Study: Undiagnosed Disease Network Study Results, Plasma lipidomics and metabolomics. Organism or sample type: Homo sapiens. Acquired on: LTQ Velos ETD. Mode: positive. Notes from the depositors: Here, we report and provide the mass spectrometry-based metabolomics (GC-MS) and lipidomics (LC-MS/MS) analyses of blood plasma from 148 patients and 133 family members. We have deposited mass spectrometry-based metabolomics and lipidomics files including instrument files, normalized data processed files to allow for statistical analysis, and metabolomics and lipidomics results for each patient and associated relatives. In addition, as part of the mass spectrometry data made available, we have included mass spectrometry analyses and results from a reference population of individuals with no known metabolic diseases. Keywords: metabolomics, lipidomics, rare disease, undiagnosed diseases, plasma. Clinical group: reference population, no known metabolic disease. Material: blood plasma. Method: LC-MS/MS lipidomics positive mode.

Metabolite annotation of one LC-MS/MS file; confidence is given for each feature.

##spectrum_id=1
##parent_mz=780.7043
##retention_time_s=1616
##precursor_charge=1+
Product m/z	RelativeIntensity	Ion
95.0852	407	C7H11+
97.1008	133	C7H13+
109.1009	306	C8H13+
121.1010	115	C9H13+
123.1167	171	C9H15+
135.1167	125	C10H15+
265.2523	148	C18H33O+
481.4248	1000	C30H57O4+
493.4251	108	C31H57O4+
495.4405	208	C31H59O4+
507.4401	694	C32H59O4+
509.4559	292	C32H61O4+
521.4559	726	C33H61O4+
535.4716	549	C34H63O4+
537.4875	193	C34H65O4+
549.4874	239	C35H65O4+
563.5031	510	C36H67O4+
577.5188	241	C37H69O4+
$$$$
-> Level 3: TG 45:1 | C48H90O6 | [M+NH4]+.

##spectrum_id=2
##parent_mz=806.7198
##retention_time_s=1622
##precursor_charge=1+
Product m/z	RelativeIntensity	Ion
95.0851	260	C7H11+
97.1007	77	C7H13+
109.1008	196	C8H13+
121.1008	79	C9H13+
123.1165	140	C9H15+
211.2052	95	C14H27O+
263.2363	117	C18H31O+
507.4395	266	C32H59O4+
509.4551	1000	C32H61O4+
519.4400	76	C33H59O4+
521.4551	105	C33H61O4+
533.4551	333	C34H61O4+
535.4706	129	C34H63O4+
547.4711	630	C35H63O4+
561.4866	609	C36H65O4+
563.5025	101	C36H67O4+
575.5020	214	C37H67O4+
589.5181	90	C38H69O4+
$$$$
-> Lipid: TG 47:2 (C50H92O6, [M+NH4]+). Only the total of carbons and double bonds is known.

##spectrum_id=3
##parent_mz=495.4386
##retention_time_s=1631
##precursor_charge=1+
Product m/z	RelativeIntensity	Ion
95.0851	600	C7H11+
97.1007	139	C7H13+
109.1009	473	C8H13+
111.1165	82	C8H15+
123.1166	231	C9H15+
137.1323	91	C10H17+
151.1479	28	C11H19+
165.1634	48	C12H21+
183.1741	180	C12H23O+
193.1946	31	C14H25+
211.2053	179	C14H27O+
239.2367	84	C16H31O+
439.2024	19
495.4400	1000	C31H59O4+ (precursor)
$$$$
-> The ion is C31H59O4+. Class: Glycerolipids.

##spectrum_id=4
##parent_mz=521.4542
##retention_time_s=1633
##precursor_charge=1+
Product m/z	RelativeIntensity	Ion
93.0694	85	C7H9+
95.0851	621	C7H11+
97.1007	226	C7H13+
107.0852	89	C8H11+
109.1009	547	C8H13+
111.1164	126	C8H15+
121.1009	287	C9H13+
123.1166	223	C9H15+
135.1166	292	C10H15+
137.1322	78	C10H17+
149.1322	128	C11H17+
183.1740	167	C12H23O+
191.1789	62	C14H23+
209.1896	84	C14H25O+
211.2052	61	C14H27O+
237.2207	65	C16H29O+
265.2520	97	C18H33O+
521.4554	1000	C33H61O4+ (precursor)
$$$$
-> Likely formula C33H62O5 ([M+H-H2O]+, ion C33H61O4+). Class: Glycerolipids.

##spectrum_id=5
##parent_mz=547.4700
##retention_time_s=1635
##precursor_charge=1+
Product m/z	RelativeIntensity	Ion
93.0694	20	C7H9+
95.0851	135	C7H11+
97.1007	41	C7H13+
107.0852	22	C8H11+
109.1008	108	C8H13+
111.1164	31	C8H15+
121.1009	59	C9H13+
123.1166	79	C9H15+
135.1166	49	C10H15+
137.1323	43	C10H17+
149.1322	33	C11H17+
163.1478	22	C12H19+
209.1896	21	C14H25O+
211.2053	80	C14H27O+
245.2258	28	C18H29+
263.2365	89	C18H31O+
265.2521	22	C18H33O+
547.4713	1000	C35H63O4+ (precursor)
$$$$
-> The ion is C35H63O4+. Class: Glycerolipids.

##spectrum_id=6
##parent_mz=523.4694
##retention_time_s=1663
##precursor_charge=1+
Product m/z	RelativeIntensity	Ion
95.0850	345	C7H11+
97.1007	97	C7H13+
109.1008	273	C8H13+
111.1164	70	C8H15+
123.1165	153	C9H15+
125.1322	21	C9H17+
137.1322	86	C10H17+
151.1478	28	C11H19+
165.1636	13
193.1947	25	C14H25+
211.2052	148	C14H27O+
221.2252	25	C16H29+
225.2208	31	C15H29O+
239.2365	103	C16H31O+
523.4711	1000	C33H63O4+ (precursor)
$$$$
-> The ion is C33H63O4+. Class: Glycerolipids.

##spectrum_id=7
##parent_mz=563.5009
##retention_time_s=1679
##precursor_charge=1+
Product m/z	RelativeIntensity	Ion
93.0694	61	C7H9+
95.0850	553	C7H11+
97.1007	219	C7H13+
107.0851	69	C8H11+
109.1008	402	C8H13+
111.1164	119	C8H15+
121.1009	222	C9H13+
123.1165	197	C9H15+
135.1165	242	C10H15+
137.1322	107	C10H17+
149.1322	115	C11H17+
151.1478	72	C11H19+
165.1633	46	C12H21+
225.2207	110	C15H29O+
247.2414	84	C18H31+
251.2366	51	C17H31O+
265.2519	160	C18H33O+
563.5023	1000	C36H67O4+ (precursor)
$$$$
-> The ion is C36H67O4+. Class: Glycerolipids.

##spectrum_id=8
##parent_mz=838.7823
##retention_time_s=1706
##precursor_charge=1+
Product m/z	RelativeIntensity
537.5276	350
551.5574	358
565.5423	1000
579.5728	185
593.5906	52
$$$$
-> The ion is C52H104NO6+.

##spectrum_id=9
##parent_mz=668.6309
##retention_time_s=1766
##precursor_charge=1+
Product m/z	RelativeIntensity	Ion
219.1542	45
283.2738	192
311.3391	257
312.2492	36
369.3504	1000	C27H45+
413.1909	30
537.4323	43
625.4302	47
650.8682	82
651.6859	95
$$$$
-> Lipid: CE 18:1 (C45H78O2, [M+NH4]+).
